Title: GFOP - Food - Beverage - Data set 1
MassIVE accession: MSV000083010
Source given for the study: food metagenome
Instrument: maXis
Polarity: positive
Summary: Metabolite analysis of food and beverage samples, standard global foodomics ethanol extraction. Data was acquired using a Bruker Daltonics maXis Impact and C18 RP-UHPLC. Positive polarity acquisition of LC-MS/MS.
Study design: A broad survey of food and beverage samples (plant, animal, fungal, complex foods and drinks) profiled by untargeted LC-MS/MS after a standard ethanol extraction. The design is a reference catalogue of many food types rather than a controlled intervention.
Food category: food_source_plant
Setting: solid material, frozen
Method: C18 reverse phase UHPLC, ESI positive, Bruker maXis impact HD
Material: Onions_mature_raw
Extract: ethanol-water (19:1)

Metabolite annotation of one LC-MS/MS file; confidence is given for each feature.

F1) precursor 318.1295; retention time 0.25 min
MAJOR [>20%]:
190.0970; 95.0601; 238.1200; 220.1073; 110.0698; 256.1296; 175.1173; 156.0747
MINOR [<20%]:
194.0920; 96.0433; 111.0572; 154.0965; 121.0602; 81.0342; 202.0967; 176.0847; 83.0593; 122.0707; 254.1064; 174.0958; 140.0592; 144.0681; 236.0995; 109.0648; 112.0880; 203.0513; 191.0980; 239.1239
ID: Ion C12H20N3O7+, likely [M+H]+ of C12H19N3O7; structure open. Class: Carboxylic acids and derivatives.
Peak formulas, by exact mass: 81.0342 C5H5O+; 83.0593 C4H7N2+; 95.0601 C5H7N2+; 96.0433 C5H6NO+; 109.0648 C7H9O+; 121.0602 C3H9N2O3+; 122.0707 C6H8N3+; 154.0965 C7H12N3O+; 190.0970 C10H12N3O+; 194.0920 C9H12N3O2+; 202.0967 C11H12N3O+; 220.1073 C11H14N3O2+ (loss of CH6O5); 256.1296 C11H18N3O4+ (loss of CH2O3)
Chance of each structure for C12H19N3O7 [M+H]+: <small>D</small>-Fructose-<small>L</small>-histidine, O=C(O)C(Cc1cnc[nH]1)NCC(=O)C(O)C(O)C(O)CO: 0.19; N-(1-Deoxy-1-fructosyl)histidine, O=C(O)C(Cc1c[nH]cn1)NCC1(O)OC(CO)C(O)C1O: 0.12; O=C(O)C(Cc1cnc[nH]1)NCC1(O)OCC(O)C(O)C1O: 0.05; not listed: 0.64

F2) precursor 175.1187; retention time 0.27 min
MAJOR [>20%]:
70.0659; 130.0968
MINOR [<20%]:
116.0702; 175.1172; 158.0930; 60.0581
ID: The ion is C6H15N4O2+. Class: Carboxylic acids and derivatives.
Peak formulas, by exact mass: 70.0659 C4H8N+; 116.0702 C5H10NO2+ (loss of CH5N3); 130.0968 C5H12N3O+ (loss of CH3NO); 158.0930 C6H12N3O2+ (loss of NH3); 175.1172 C6H15N4O2+ precursor

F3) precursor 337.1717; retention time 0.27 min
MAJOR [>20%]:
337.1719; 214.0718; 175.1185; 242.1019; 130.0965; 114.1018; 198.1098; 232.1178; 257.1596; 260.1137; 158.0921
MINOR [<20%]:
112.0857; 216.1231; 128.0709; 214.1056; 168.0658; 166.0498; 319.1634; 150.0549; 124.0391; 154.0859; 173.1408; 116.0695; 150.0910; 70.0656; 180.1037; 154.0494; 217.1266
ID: Ion C12H25N4O7+, likely [M+H]+ of C12H24N4O7; structure open.
Peak formulas, by exact mass: 70.0656 C4H8N+; 112.0857 C5H10N3+; 114.1018 C5H12N3+; 116.0695 C5H10NO2+; 124.0391 C6H6NO2+; 128.0709 C6H10NO2+; 130.0965 C5H12N3O+; 150.0549 C8H8NO2+; 150.0910 C9H12NO+; 154.0494 C7H8NO3+; 154.0859 C8H12NO2+; 158.0921 C6H12N3O2+; 166.0498 C8H8NO3+; 168.0658 C8H10NO3+; 175.1185 C6H15N4O2+; 198.1098 C8H14N4O2+•; 214.0718 C9H12NO5+; 216.1231 C10H18NO4+; 232.1178 C10H18NO5+; 242.1019 C11H16NO5+ (loss of CH9N3O2); 257.1596 C11H21N4O3+ (loss of CH4O4); 260.1137 C11H18NO6+ (loss of CH7N3O); 337.1719 C12H25N4O7+ precursor
Chance of each structure for C12H24N4O7 [M+H]+: N2-Fructopyranosylarginine, N=C(N)NCCCC(NCC1(O)OCC(O)C(O)C1O)C(=O)O: 0.17; NC(N)=NCCCC(NC(C=O)C(O)C(O)C(O)CO)C(=O)O (in silico): 0.08; NC(N)=NCCCC(NC1C(O)OC(CO)C(O)C1O)C(=O)O: 0.07; NC(N)=NCCCC(NCC(=O)C(O)C(O)C(O)CO)C(=O)O: 0.06; not listed: 0.62

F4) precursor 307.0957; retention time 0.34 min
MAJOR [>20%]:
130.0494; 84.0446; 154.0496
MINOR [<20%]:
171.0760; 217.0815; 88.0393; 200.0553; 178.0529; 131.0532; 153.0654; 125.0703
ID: The ion is C11H19N2O6S+.
Peak formulas, by exact mass: 84.0446 C4H6NO+; 88.0393 C3H6NO2+; 125.0703 C6H9N2O+; 130.0494 C5H8NO3+; 153.0654 C7H9N2O2+; 154.0496 C7H8NO3+; 171.0760 C7H11N2O3+; 178.0529 C6H12NO3S+; 200.0553 C8H10NO5+; 217.0815 C8H13N2O5+ (loss of C3H6OS)
Chance of each structure for C11H18N2O6S [M+H]+: Glutamyl-S-(C3H5)-Cysteine sulfoxide, CC=C[S+]([O-])CC(NC(=O)CCC(N)C(=O)O)C(=O)O: 0.26; not listed: 0.74

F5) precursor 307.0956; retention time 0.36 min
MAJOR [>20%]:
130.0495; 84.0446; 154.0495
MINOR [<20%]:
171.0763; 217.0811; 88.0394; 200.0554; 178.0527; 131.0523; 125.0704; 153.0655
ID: The ion is C11H19N2O6S+. Class: Carboxylic acids and derivatives.
Peak formulas, by exact mass: 84.0446 C4H6NO+; 88.0394 C3H6NO2+; 125.0704 C6H9N2O+; 130.0495 C5H8NO3+; 153.0655 C7H9N2O2+; 154.0495 C7H8NO3+; 171.0763 C7H11N2O3+; 178.0527 C6H12NO3S+; 200.0554 C8H10NO5+; 217.0811 C8H13N2O5+ (loss of C3H6OS)
Chance of each structure for C11H18N2O6S [M+H]+: Glutamyl-S-(C3H5)-Cysteine sulfoxide, CC=C[S+]([O-])CC(NC(=O)CCC(N)C(=O)O)C(=O)O: 0.26; not listed: 0.74

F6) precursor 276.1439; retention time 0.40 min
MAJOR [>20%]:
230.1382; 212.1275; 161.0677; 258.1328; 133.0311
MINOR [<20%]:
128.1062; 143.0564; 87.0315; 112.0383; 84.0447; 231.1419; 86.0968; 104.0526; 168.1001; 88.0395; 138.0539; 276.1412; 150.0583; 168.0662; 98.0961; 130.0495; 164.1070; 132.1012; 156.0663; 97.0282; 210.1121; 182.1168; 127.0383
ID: The ion is C12H22NO6+. Class: Carboxylic acids and derivatives.
Peak formulas, by exact mass: 84.0447 C4H6NO+; 86.0968 C5H12N+; 88.0395 C3H6NO2+; 97.0282 C5H5O2+; 98.0961 C6H12N+; 112.0383 C5H6NO2+; 127.0383 C6H7O3+; 128.1062 C7H14NO+; 130.0495 C5H8NO3+; 132.1012 C6H14NO2+; 138.0539 C7H8NO2+; 164.1070 C10H14NO+; 182.1168 C10H16NO2+ (loss of C2H6O4); 210.1121 C11H16NO3+ (loss of CH6O3); 212.1275 C11H18NO3+ (loss of CH2O2 + H2O); 230.1382 C11H20NO4+ (loss of CH2O2); 258.1328 C12H20NO5+ (loss of H2O); 276.1412 C12H22NO6+ precursor

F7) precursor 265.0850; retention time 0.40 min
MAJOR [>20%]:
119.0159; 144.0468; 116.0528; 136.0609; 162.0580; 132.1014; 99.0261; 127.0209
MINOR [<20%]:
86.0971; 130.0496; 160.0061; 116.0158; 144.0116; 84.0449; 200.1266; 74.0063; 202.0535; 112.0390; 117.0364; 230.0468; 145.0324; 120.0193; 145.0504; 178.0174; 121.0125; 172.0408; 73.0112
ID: The ion is C9H17N2O5S+. Class: Carboxylic acids and derivatives.
Peak formulas, by exact mass: 73.0112 C3H5S+; 74.0063 C2H4NS+; 84.0449 C4H6NO+; 86.0971 C5H12N+; 99.0261 C5H7S+; 112.0390 C5H6NO2+; 116.0158 C4H6NOS+; 116.0528 C5H10NS+; 117.0364 C5H9OS+; 119.0159 C4H7O2S+; 121.0125 C3H5O5+; 127.0209 C6H7OS+; 130.0496 C5H8NO3+; 132.1014 C6H14NO2+; 136.0609 C4H10NO4+; 144.0116 C5H6NO2S+; 144.0468 C6H10NOS+; 145.0324 C6H9O2S+; 160.0061 C5H6NO3S+; 162.0580 C6H12NO2S+; 178.0174 C5H8NO4S+ (loss of C4H9NO); 202.0535 C8H12NO3S+ (loss of CH5NO2); 230.0468 C9H12NO4S+ (loss of H2O + NH3)

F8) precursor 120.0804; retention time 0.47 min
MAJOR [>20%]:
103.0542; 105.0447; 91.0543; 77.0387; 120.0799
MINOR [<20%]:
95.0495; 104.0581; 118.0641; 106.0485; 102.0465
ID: The ion is C8H10N+. Possibly formed in the source.
Peak formulas, by exact mass: 77.0387 C6H5+ (loss of C2H5N); 91.0543 C7H7+ (loss of CH3N); 103.0542 C8H7+ (loss of NH3); 120.0799 C8H10N+ precursor

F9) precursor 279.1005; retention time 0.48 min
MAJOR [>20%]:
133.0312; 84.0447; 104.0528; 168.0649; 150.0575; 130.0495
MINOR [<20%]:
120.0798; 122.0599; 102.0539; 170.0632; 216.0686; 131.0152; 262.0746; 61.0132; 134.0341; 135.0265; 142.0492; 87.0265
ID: Formula C10H18N2O5S, ion [M+H]+. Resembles gamma-Glutamylmethionine (CSCCC(N=C(O)CCC(N)C(=O)O)C(=O)O) but not peak for peak; possibly an isomer.
Peak formulas, by exact mass: 84.0447 C4H6NO+; 87.0265 C4H7S+; 102.0539 C4H8NO2+; 104.0528 C4H10NS+; 122.0599 C7H8NO+; 130.0495 C5H8NO3+; 131.0152 C5H7O2S+; 133.0312 C5H9O2S+; 150.0575 C5H12NO2S+; 168.0649 C8H10NO3+; 170.0632 C8H12NOS+; 216.0686 C9H14NO3S+ (loss of CH5NO2); 262.0746 C10H16NO5S+ (loss of NH3)

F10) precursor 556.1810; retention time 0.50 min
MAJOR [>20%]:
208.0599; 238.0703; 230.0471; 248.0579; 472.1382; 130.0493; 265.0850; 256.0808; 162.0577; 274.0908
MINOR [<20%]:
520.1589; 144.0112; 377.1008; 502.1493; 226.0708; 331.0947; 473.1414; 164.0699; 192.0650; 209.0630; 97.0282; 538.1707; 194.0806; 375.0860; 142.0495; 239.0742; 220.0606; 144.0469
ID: Ion C20H34N3O13S+, likely [M+H]+ of C20H33N3O13S; structure open. Class: Carboxylic acids and derivatives.
Peak formulas, by exact mass: 97.0282 C5H5O2+; 130.0493 C5H8NO3+; 142.0495 C6H8NO3+; 144.0112 C5H6NO2S+; 144.0469 C6H10NOS+; 162.0577 C6H12NO2S+; 164.0699 C9H10NO2+; 192.0650 C10H10NO3+; 194.0806 C10H12NO3+; 208.0599 C10H10NO4+; 220.0606 C11H10NO4+; 226.0708 C10H12NO5+; 230.0471 C9H12NO4S+; 238.0703 C11H12NO5+; 248.0579 C9H14NO5S+; 256.0808 C11H14NO6+; 331.0947 C13H19N2O6S+; 472.1382 C19H26N3O9S+ (loss of CH8O4); 502.1493 C20H28N3O10S+ (loss of 3 H2O); 520.1589 C20H30N3O11S+ (loss of 2 H2O); 538.1707 C20H32N3O12S+ (loss of H2O)

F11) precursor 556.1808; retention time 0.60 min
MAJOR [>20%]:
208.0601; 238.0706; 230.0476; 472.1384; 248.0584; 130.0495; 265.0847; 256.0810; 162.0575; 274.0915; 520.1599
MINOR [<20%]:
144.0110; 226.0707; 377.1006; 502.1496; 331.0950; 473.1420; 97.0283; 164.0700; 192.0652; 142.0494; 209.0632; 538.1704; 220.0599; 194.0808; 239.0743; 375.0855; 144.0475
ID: Ion C20H34N3O13S+, likely [M+H]+ of C20H33N3O13S; structure open. Class: Carboxylic acids and derivatives.
Peak formulas, by exact mass: 97.0283 C5H5O2+; 130.0495 C5H8NO3+; 142.0494 C6H8NO3+; 144.0110 C5H6NO2S+; 144.0475 C6H10NOS+; 162.0575 C6H12NO2S+; 164.0700 C9H10NO2+; 192.0652 C10H10NO3+; 194.0808 C10H12NO3+; 208.0601 C10H10NO4+; 220.0599 C11H10NO4+; 226.0707 C10H12NO5+; 230.0476 C9H12NO4S+; 238.0706 C11H12NO5+; 248.0584 C9H14NO5S+; 256.0810 C11H14NO6+; 274.0915 C11H16NO7+; 331.0950 C13H19N2O6S+; 472.1384 C19H26N3O9S+ (loss of CH8O4); 502.1496 C20H28N3O10S+ (loss of 3 H2O); 520.1599 C20H30N3O11S+ (loss of 2 H2O); 538.1704 C20H32N3O12S+ (loss of H2O)

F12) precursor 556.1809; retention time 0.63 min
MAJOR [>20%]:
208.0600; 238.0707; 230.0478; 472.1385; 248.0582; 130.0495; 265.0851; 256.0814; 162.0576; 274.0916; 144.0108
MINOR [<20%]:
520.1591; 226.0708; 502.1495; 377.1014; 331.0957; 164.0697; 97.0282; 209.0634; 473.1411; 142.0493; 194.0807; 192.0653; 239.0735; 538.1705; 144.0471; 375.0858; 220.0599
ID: Ion C20H34N3O13S+, likely [M+H]+ of C20H33N3O13S; structure open. Class: Carboxylic acids and derivatives.
Peak formulas, by exact mass: 97.0282 C5H5O2+; 130.0495 C5H8NO3+; 142.0493 C6H8NO3+; 144.0108 C5H6NO2S+; 144.0471 C6H10NOS+; 162.0576 C6H12NO2S+; 164.0697 C9H10NO2+; 192.0653 C10H10NO3+; 194.0807 C10H12NO3+; 208.0600 C10H10NO4+; 220.0599 C11H10NO4+; 226.0708 C10H12NO5+; 230.0478 C9H12NO4S+; 238.0707 C11H12NO5+; 248.0582 C9H14NO5S+; 256.0814 C11H14NO6+; 274.0916 C11H16NO7+; 472.1385 C19H26N3O9S+ (loss of CH8O4); 502.1495 C20H28N3O10S+ (loss of 3 H2O); 520.1591 C20H30N3O11S+ (loss of 2 H2O); 538.1705 C20H32N3O12S+ (loss of H2O)

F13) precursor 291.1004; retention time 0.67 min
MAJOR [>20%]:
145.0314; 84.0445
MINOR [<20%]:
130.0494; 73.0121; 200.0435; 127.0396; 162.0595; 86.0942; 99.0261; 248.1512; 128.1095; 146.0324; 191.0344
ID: Formula C11H18N2O5S, ion [M+H]+. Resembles Glutamyl-S-allylcysteine (C=CCSCC(NC(=O)CCC(N)C(=O)O)C(=O)O) but not peak for peak; possibly an isomer. Compound class: Organic acids and derivatives > Carboxylic acids and derivatives.
Peak formulas, by exact mass: 84.0445 C4H6NO+; 99.0261 C5H7S+; 130.0494 C5H8NO3+; 145.0314 C6H9O2S+

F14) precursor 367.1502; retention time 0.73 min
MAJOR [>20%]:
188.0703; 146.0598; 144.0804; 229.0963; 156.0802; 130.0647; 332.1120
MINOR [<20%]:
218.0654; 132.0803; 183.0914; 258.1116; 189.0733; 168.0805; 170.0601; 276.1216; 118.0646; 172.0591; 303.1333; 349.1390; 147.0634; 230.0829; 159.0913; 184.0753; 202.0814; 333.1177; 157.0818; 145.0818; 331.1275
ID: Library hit: 1-beta-D-Glucopyranosyl-L-tryptophan; C17H22N2O7; [M+H]+; NC(Cc1cn(C2OC(CO)C(O)C(O)C2O)c2ccccc12)C(=O)O.
Peak formulas, by exact mass: 118.0646 C8H8N+; 130.0647 C9H8N+ indolylmethyl (quinolinium); 132.0803 C9H10N+; 144.0804 C10H10N+; 146.0598 C9H8NO+; 156.0802 C11H10N+; 159.0913 C10H11N2+ tryptophan immonium; 168.0805 C12H10N+; 170.0601 C11H8NO+; 172.0591 C7H10NO4+; 183.0914 C12H11N2+; 184.0753 C12H10NO+; 188.0703 C11H10NO2+; 218.0654 C8H12NO6+; 229.0963 C13H13N2O2+; 258.1116 C15H16NO3+; 276.1216 C15H18NO4+ (loss of C2H5NO3); 303.1333 C16H19N2O4+ (loss of CH2O2 + H2O); 332.1120 C17H18NO6+ (loss of H2O + NH3)

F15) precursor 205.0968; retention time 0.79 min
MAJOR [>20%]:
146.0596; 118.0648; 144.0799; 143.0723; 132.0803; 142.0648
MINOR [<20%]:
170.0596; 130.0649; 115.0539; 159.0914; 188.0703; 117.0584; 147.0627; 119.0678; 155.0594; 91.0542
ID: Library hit: Tryptophan; C11H12N2O2; [M+H]+; NC(Cc1c[nH]c2ccccc12)C(=O)O.
Peak formulas, by exact mass: 91.0542 C7H7+; 115.0539 C9H7+ (loss of C2H6N2O2); 118.0648 C8H8N+ (piece *c1c[nH]c2ccccc12); 130.0649 C9H8N+ indolylmethyl (quinolinium); 132.0803 C9H10N+ (piece *Cc1c[nH]c2ccccc12); 142.0648 C10H8N+ (loss of CH5NO2); 143.0723 C10H9N+•; 144.0799 C10H10N+ (loss of CH3NO2); 146.0596 C9H8NO+ (loss of C2H5NO); 159.0914 C10H11N2+ tryptophan immonium; 170.0596 C11H8NO+ (loss of H2O + NH3); 188.0703 C11H10NO2+ (loss of NH3)

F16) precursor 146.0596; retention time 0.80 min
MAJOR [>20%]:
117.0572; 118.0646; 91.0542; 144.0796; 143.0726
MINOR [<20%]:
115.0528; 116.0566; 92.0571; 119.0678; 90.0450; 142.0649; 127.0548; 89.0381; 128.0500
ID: The ion is C9H8NO+. Class: Indoles and derivatives. Possibly formed in the source.
Peak formulas, by exact mass: 89.0381 C7H5+ (loss of C2H3NO); 91.0542 C7H7+ (loss of C2HNO); 117.0572 C8H7N+•; 118.0646 C8H8N+ (loss of CO); 128.0500 C9H6N+ (loss of H2O)

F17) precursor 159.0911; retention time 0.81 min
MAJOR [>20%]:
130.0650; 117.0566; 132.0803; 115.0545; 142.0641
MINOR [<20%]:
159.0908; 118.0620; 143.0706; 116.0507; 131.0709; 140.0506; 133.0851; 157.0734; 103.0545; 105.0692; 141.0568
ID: Ion C10H11N2+, likely [M+H]+ of C10H10N2; structure open. Class: Indoles and derivatives.
Peak formulas, by exact mass: 103.0545 C8H7+ (loss of C2H4N2); 105.0692 C8H9+ (loss of C2H2N2); 115.0545 C9H7+ (loss of CH4N2); 117.0566 C8H7N+•; 130.0650 C9H8N+ (loss of CH3N); 132.0803 C9H10N+ (loss of HCN); 142.0641 C10H8N+ (loss of NH3); 159.0908 C10H11N2+ precursor
Chance of each structure for C10H10N2 [M+H]+: 1,2,3,4-tetrahydropyrrolo[2,3-b]indole, c1ccc2c3c([nH]c2c1)NCC3: 0.39; 3-(aziridin-2-yl)-1H-indole, c1ccc2c(C3CN3)c[nH]c2c1: 0.10; 2-(1H-indol-3-yl)ethanimine, N=CCc1c[nH]c2ccccc12: 0.06; not listed: 0.45

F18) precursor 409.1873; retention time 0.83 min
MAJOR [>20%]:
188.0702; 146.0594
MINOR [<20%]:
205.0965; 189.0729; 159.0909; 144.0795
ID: The ion is C22H25N4O4+. Class: Indoles and derivatives.
Peak formulas, by exact mass: 144.0795 C10H10N+; 146.0594 C9H8NO+; 159.0909 C10H11N2+; 188.0702 C11H10NO2+; 205.0965 C11H13N2O2+
Chance of each structure for C11H12N2O2 [2M+H]+: Tryptophan, NC(Cc1c[nH]c2ccccc12)C(=O)O: 0.30; not listed: 0.70

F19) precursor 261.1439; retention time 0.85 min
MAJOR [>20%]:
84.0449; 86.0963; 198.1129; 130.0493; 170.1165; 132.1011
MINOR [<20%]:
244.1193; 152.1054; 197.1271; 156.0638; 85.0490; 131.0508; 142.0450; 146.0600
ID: C11H20N2O5, [M+H]+: gamma-Glutamylleucine or an isomer (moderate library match). CC(C)CC(NC(=O)CCC(N)C(=O)O)C(=O)O. Class: Organic acids and derivatives > Carboxylic acids and derivatives.
Peak formulas, by exact mass: 84.0449 C4H6NO+; 86.0963 C5H12N+; 130.0493 C5H8NO3+; 132.1011 C6H14NO2+; 170.1165 C9H16NO2+ (loss of C2H5NO3); 197.1271 C10H17N2O2+ (loss of CH2O2 + H2O); 198.1129 C10H16NO3+ (loss of CH5NO2)

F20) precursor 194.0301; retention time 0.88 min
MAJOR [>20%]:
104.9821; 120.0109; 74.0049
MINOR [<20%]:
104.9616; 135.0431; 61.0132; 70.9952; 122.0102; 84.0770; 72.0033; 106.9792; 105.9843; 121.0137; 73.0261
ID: Ion C6H12NO2S2+, likely [M+H]+ of C6H11NO2S2; structure open. Class: Carboxylic acids and derivatives.
Peak formulas, by exact mass: 70.9952 C3H3S+; 74.0049 C2H4NS+; 104.9821 C3H5S2+ (loss of C3H7NO2); 120.0109 C3H6NO2S+ (loss of C3H6S)
Chance of each structure for C6H11NO2S2 [M+H]+: 2-amino-3-[(1E)-prop-1-en-1-yldisulfanyl]propanoic acid, CC=CSSCC(N)C(=O)O: 0.20; CC1(C)NC(C(=O)O)CSS1 (in silico): 0.11; CC1CSSCC(C(=O)O)N1 (in silico): 0.03; not listed: 0.66

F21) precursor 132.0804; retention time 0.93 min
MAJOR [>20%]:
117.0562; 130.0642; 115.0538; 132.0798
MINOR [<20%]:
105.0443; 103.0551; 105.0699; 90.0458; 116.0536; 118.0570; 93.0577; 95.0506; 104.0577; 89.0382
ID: The ion is C9H10N+.
Peak formulas, by exact mass: 89.0382 C7H5+ (loss of C2H5N); 105.0699 C8H9+ (loss of HCN); 115.0538 C9H7+ (loss of NH3); 117.0562 C8H7N+•; 132.0798 C9H10N+ precursor

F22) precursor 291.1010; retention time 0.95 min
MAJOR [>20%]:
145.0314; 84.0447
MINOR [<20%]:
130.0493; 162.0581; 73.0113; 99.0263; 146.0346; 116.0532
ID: The ion is C11H19N2O5S+. Class: Carboxylic acids and derivatives.
Peak formulas, by exact mass: 73.0113 C3H5S+; 84.0447 C4H6NO+; 99.0263 C5H7S+; 116.0532 C5H10NS+; 130.0493 C5H8NO3+; 145.0314 C6H9O2S+; 162.0581 C6H12NO2S+
